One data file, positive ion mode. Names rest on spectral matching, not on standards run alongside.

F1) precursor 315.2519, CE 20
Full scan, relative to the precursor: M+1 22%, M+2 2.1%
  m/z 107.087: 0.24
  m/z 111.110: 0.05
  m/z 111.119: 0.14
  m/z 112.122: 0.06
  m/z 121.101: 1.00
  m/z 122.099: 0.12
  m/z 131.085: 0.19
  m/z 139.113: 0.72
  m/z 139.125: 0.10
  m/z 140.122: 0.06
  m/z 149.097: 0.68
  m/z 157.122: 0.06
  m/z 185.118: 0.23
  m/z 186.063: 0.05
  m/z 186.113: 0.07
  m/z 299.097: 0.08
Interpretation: Likely formula C18H34O4 ([M+H]+, ion C18H35O4+). Estimated probability 0.95. Retention 2.3 min.
Fragment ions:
m/z 121.101 C9H13+ (C9H22O4 lost)
m/z 131.085 C10H11+ (C8H24O4 lost)
m/z 149.097 C10H13O+ (C8H22O3 lost)
m/z 157.122 C9H17O2+ (C9H18O2 lost)
m/z 185.118 C10H17O3+ (C8H18O lost)
Structure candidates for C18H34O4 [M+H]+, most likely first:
Dibutyl sebacate, CCCCOC(=O)CCCCCCCCC(=O)OCCCC 0.17
bis(2-methylpropyl) decanedioate, CC(C)COC(=O)CCCCCCCCC(=O)OCC(C)C 0.06
10-octoxy-10-oxodecanoic acid, CCCCCCCCOC(=O)CCCCCCCCC(=O)O 0.05
none of these 0.72

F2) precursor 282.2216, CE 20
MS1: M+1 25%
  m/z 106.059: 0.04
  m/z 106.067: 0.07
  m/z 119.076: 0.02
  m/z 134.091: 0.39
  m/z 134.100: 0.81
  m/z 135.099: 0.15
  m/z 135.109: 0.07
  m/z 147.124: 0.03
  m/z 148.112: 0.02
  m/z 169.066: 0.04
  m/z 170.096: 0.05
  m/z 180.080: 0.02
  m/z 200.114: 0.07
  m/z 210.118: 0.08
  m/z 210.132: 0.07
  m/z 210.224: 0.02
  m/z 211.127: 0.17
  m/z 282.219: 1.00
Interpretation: No annotation. Retention 2.7 min.

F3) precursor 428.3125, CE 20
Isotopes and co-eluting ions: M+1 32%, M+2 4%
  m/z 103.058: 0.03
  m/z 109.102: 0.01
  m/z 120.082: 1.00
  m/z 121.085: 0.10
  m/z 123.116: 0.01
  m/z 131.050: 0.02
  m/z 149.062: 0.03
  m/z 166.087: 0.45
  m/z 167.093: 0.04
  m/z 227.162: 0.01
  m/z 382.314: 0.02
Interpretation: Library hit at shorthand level: FA 18:2 amide of phenylalanine | C27H41NO3 | [M+H]+. Class: N-acyl amide. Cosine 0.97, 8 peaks. Retention 2.5 min.
Fragment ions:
m/z 109.102 C8H13+
m/z 120.082 C8H10N+
m/z 131.050 C9H7O+
m/z 166.087 C9H12NO2+

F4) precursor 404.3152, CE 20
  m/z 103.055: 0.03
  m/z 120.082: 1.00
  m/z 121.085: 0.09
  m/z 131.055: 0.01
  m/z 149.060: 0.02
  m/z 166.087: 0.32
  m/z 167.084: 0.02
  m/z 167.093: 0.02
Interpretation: Lipid FA 16:0 amide of phenylalanine (C25H41NO3, [M+H]+), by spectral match. The spectrum does not separate it from Phe-C16:0. Belongs to N-acyl amide. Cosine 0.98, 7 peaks. Retention 2.7 min.
Fragment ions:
m/z 103.055 C8H7+
m/z 149.060 C9H9O2+
m/z 166.087 C9H12NO2+

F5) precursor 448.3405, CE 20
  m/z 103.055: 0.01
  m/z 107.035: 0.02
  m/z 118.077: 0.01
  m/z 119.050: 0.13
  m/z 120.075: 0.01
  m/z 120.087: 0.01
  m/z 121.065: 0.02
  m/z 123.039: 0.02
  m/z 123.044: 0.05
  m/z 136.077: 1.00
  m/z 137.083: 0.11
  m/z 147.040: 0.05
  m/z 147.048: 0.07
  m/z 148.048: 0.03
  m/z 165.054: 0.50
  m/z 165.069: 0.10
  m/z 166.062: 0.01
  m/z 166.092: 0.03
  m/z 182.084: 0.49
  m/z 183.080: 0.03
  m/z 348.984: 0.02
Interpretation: [M+H]+ of C27H45NO4; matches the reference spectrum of C(CCCCCCCCCCCCCCCC)C(=O)NC(Cc1ccc(O)cc1)C(=O)O. The spectrum does not place double bonds or branches. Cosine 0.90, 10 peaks. Retention 2.7 min.
Fragment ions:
m/z 119.050 C8H7O+
m/z 121.065 C8H9O+
m/z 123.044 C7H7O2+
m/z 165.054 C9H9O3+
m/z 183.080 C13H11O+

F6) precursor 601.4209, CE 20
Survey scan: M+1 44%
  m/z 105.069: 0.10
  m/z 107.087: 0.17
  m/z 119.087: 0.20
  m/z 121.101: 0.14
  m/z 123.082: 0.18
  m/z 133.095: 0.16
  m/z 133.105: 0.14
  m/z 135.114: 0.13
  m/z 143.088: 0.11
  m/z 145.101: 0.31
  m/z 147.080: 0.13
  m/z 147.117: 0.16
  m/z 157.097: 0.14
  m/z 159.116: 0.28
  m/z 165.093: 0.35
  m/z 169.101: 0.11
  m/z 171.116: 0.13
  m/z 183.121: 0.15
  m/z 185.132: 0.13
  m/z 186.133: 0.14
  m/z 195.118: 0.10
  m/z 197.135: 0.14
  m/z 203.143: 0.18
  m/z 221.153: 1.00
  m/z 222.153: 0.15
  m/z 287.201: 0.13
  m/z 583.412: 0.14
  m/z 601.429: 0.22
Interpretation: The ion is C40H57O4+. Likely class: Prenol lipids. Estimated probability 1.00. Retention 2.8 min.
Fragment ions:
m/z 107.087 C8H11+
m/z 119.087 C9H11+
m/z 121.101 C9H13+
m/z 123.082 C8H11O+
m/z 145.101 C11H13+
m/z 147.117 C11H15+
m/z 159.116 C12H15+
m/z 169.101 C13H13+
m/z 195.118 C15H15+
m/z 203.143 C14H19O+
m/z 221.153 C14H21O2+
m/z 287.201 C19H27O2+
m/z 601.429 C40H57O4+ (precursor)

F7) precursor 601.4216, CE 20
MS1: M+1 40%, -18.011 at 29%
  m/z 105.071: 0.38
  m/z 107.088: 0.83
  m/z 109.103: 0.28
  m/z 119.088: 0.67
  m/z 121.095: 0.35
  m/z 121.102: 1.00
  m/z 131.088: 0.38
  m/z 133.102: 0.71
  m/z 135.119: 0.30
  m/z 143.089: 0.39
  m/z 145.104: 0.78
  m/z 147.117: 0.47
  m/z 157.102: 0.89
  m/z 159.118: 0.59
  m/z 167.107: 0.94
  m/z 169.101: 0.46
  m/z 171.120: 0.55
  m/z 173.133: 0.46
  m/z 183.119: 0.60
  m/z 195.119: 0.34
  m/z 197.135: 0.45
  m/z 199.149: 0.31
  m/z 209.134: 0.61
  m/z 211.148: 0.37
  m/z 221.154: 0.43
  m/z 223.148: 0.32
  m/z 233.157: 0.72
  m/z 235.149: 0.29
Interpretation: The ion is C40H57O4+. Likely class: Prenol lipids. Estimated probability 1.00. Retention 2.6 min.
Fragment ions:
m/z 105.071 C8H9+
m/z 121.102 C9H13+
m/z 133.102 C10H13+
m/z 147.117 C11H15+
m/z 157.102 C12H13+
m/z 159.118 C12H15+
m/z 167.107 C10H15O2+
m/z 169.101 C13H13+
m/z 173.133 C13H17+
m/z 199.149 C15H19+
m/z 209.134 C16H17+
m/z 211.148 C16H19+
m/z 221.154 C14H21O2+
m/z 223.148 C17H19+
m/z 235.149 C18H19+

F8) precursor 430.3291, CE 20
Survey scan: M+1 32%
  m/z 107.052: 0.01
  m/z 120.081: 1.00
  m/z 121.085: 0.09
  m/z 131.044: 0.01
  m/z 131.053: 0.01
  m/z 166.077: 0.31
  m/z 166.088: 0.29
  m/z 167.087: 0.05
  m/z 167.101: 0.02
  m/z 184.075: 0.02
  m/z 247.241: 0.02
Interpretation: Likely formula C27H43NO3 ([M+H]+, ion C27H44NO3+). Likely class: Carboxylic acids and derivatives. Estimated probability 0.97. Retention 2.8 min.
Fragment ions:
m/z 120.081 C8H10N+
m/z 166.077 C13H10+•
m/z 167.087 C13H11+

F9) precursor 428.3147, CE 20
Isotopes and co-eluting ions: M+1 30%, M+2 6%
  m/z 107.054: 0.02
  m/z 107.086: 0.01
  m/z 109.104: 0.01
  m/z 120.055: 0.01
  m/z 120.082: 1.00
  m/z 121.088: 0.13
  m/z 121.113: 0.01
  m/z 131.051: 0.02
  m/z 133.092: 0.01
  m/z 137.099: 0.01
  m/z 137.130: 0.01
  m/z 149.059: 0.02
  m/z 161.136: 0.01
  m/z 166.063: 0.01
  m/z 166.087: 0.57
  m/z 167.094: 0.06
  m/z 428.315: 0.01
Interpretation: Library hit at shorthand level: FA 18:2 amide of phenylalanine | C27H41NO3 | [M+H]+. Class: N-acyl amide. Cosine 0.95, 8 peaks. Retention 2.6 min.
Fragment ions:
m/z 120.082 C8H10N+
m/z 149.059 C9H9O2+
m/z 166.087 C9H12NO2+
m/z 428.315 C27H42NO3+ (precursor)

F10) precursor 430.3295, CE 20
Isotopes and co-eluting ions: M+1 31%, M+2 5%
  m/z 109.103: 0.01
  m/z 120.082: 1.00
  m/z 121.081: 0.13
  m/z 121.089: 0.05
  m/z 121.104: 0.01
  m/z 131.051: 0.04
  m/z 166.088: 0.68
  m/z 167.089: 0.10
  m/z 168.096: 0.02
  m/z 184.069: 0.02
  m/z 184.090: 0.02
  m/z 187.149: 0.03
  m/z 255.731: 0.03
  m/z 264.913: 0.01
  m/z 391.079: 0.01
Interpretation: C27H43NO3, seen as [M+H]+: FA 18:1 amide of phenylalanine. Class: N-acyl amide. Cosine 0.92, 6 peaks. Retention 2.8 min.
Fragment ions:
m/z 120.082 C8H10N+

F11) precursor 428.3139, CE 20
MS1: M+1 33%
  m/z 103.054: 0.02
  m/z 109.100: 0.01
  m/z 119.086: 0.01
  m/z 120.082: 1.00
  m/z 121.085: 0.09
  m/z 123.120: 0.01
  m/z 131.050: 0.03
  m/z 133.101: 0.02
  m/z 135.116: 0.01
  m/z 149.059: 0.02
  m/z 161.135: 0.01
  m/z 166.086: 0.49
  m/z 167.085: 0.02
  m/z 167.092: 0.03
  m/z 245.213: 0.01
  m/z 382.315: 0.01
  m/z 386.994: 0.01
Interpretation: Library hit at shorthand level: FA 18:2 amide of phenylalanine | C27H41NO3 | [M+H]+. The chain is known only by its carbons and double bonds. (N-acyl amide). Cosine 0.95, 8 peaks. Retention 2.5 min.
Fragment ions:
m/z 103.054 C8H7+
m/z 119.086 C9H11+
m/z 120.082 C8H10N+
m/z 131.050 C9H7O+
m/z 133.101 C10H13+
m/z 149.059 C9H9O2+
m/z 166.086 C9H12NO2+
m/z 167.085 C13H11+
m/z 245.213 C14H29O3+ (C13H13N lost)

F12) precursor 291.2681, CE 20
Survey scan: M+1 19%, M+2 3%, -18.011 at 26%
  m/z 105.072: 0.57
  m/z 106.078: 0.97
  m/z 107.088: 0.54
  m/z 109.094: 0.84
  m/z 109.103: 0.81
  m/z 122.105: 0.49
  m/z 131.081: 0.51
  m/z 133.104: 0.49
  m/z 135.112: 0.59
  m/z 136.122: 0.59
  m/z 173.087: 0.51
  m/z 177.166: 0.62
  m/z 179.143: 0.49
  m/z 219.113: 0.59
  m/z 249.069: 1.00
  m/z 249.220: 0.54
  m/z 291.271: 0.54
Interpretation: Not annotated. Retention 2.8 min.

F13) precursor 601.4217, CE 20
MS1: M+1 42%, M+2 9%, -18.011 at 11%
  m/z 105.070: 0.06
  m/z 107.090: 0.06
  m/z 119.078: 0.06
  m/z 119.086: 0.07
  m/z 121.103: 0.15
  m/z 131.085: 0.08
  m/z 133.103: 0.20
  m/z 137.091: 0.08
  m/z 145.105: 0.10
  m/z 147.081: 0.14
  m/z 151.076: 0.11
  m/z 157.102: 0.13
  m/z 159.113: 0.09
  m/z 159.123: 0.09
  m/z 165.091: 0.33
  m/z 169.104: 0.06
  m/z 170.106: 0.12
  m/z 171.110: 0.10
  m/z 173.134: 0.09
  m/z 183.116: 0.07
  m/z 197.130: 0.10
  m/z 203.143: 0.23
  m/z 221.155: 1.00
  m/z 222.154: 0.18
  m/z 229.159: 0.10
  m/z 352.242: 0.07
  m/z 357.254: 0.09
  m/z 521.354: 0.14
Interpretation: The ion is C40H57O4+. Likely class: Prenol lipids. Estimated probability 1.00. Retention 2.8 min.
Fragment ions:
m/z 105.070 C8H9+
m/z 119.086 C9H11+
m/z 131.085 C10H11+
m/z 147.081 C10H11O+
m/z 151.076 C9H11O2+
m/z 157.102 C12H13+
m/z 165.091 C10H13O2+
m/z 173.134 C13H17+
m/z 183.116 C14H15+
m/z 203.143 C14H19O+
m/z 221.155 C14H21O2+
m/z 229.159 C16H21O+

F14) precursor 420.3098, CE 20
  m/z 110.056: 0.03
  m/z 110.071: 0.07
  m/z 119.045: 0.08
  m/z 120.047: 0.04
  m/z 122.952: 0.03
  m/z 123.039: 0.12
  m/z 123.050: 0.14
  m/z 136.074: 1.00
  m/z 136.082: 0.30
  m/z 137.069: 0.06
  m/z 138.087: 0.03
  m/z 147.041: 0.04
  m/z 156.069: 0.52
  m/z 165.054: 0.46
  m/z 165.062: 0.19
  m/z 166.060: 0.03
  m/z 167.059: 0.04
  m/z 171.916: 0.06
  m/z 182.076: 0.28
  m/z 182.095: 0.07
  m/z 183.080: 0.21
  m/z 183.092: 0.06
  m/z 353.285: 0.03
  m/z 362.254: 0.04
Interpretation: The ion is C25H42NO4+. Likely class: Carboxylic acids and derivatives. Estimated probability 0.99. Retention 2.2 min.
Fragment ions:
m/z 165.054 C9H9O3+
m/z 183.080 C13H11O+

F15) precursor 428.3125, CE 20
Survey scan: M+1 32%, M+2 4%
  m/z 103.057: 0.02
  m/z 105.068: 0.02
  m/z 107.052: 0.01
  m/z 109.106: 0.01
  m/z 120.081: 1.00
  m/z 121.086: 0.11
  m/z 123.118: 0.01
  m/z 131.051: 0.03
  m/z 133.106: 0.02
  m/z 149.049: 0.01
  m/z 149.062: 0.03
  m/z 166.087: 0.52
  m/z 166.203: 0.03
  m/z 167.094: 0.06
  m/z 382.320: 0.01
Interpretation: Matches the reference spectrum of FA 18:2 amide of phenylalanine: C27H41NO3, ion [M+H]+. Class: N-acyl amide. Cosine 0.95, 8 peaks. Retention 2.5 min.
Fragment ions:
m/z 120.081 C8H10N+
m/z 166.087 C9H12NO2+

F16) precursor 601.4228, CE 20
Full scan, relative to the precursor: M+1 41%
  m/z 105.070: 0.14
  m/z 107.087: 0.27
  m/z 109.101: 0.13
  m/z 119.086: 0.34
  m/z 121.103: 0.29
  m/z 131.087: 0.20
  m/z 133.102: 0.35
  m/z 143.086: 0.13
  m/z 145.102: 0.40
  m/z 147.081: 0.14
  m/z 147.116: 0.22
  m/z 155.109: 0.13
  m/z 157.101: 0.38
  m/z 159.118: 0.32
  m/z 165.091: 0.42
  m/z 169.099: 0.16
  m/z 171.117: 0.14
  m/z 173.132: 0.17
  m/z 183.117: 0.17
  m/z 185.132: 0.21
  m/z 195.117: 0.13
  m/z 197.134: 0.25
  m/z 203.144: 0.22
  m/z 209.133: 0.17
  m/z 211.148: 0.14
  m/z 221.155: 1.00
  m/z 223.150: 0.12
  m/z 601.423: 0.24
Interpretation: The ion is C40H57O4+. Likely class: Prenol lipids. Estimated probability 0.99. Retention 2.7 min.
Fragment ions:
m/z 105.070 C8H9+
m/z 109.101 C8H13+
m/z 119.086 C9H11+
m/z 131.087 C10H11+
m/z 133.102 C10H13+
m/z 143.086 C11H11+
m/z 145.102 C11H13+
m/z 147.081 C10H11O+
m/z 147.116 C11H15+
m/z 157.101 C12H13+
m/z 159.118 C12H15+
m/z 165.091 C10H13O2+
m/z 171.117 C13H15+
m/z 173.132 C13H17+
m/z 183.117 C14H15+
m/z 185.132 C14H17+
m/z 195.117 C15H15+
m/z 203.144 C14H19O+
m/z 209.133 C16H17+
m/z 211.148 C16H19+
m/z 221.155 C14H21O2+
m/z 223.150 C17H19+
m/z 601.423 C40H57O4+ (precursor)

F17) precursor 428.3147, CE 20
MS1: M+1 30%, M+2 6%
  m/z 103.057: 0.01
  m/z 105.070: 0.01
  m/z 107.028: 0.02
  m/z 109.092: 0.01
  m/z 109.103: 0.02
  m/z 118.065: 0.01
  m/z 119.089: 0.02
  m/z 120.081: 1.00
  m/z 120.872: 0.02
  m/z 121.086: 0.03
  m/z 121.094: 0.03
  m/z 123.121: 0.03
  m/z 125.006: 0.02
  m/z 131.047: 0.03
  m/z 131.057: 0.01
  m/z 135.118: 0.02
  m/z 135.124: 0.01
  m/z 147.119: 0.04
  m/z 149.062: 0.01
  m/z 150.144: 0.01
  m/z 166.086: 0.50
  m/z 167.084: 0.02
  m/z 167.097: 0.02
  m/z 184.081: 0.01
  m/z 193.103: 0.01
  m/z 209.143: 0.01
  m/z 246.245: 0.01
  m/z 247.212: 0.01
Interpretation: Ion formula probably C27H42NO3+. Another ion of the same compound would help confirm this. Estimated probability 0.71. Retention 2.6 min.
Fragment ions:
m/z 120.081 C8H10N+
m/z 166.086 C9H12NO2+

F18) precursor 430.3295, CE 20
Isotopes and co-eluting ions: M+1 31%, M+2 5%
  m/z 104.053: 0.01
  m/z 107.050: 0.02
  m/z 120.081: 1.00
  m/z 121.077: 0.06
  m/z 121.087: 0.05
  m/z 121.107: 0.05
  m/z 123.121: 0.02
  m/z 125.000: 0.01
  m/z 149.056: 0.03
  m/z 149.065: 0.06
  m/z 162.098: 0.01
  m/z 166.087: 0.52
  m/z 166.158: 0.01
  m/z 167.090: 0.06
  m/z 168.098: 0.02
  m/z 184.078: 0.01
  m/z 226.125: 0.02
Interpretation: Lipid FA 18:1 amide of phenylalanine (C27H43NO3, [M+H]+), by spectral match. Class: N-acyl amide. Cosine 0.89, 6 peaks. Retention 2.8 min.
Fragment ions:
m/z 107.050 C7H7O+
m/z 120.081 C8H10N+
m/z 166.087 C9H12NO2+

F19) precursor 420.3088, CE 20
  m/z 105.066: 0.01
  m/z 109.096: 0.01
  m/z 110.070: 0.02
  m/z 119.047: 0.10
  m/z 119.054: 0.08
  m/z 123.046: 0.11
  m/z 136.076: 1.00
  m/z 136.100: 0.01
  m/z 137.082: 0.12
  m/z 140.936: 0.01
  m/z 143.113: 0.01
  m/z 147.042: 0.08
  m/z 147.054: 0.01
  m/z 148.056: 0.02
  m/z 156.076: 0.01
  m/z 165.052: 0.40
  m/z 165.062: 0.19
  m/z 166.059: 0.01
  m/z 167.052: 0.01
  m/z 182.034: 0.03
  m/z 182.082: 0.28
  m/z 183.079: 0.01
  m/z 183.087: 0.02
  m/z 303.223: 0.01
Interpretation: [M+H]+ of Tyr-C16:0 (C25H41NO4); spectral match. C(CCCCCCCCC)CCCCCC(=O)NC(Cc1ccc(O)cc1)C(=O)O Chain isomers are possible. Belongs to Organic acids and derivatives / Carboxylic acids and derivatives. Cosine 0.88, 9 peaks. Retention 2.2 min.
Fragment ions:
m/z 136.076 C8H10NO+
m/z 182.082 C9H12NO3+

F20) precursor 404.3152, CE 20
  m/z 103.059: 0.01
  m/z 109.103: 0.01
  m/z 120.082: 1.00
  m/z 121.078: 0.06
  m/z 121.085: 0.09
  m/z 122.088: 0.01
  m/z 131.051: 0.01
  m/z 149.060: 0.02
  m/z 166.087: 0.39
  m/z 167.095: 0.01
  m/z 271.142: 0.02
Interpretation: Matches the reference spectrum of FA 16:0 amide of phenylalanine: C25H41NO3, ion [M+H]+. Alternative with the same formula: Phe-C16:0. Class: N-acyl amide. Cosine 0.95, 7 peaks. Retention 2.7 min.
Fragment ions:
m/z 149.060 C9H9O2+
m/z 166.087 C9H12NO2+

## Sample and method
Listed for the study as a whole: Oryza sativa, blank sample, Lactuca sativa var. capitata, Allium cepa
Instrument: Waters Xevo G2 Q-Tof
Sample metadata: organism: Lagenaria siceraria; growth med: soil (promix and vermiculite); tissue: leaf, stem
Data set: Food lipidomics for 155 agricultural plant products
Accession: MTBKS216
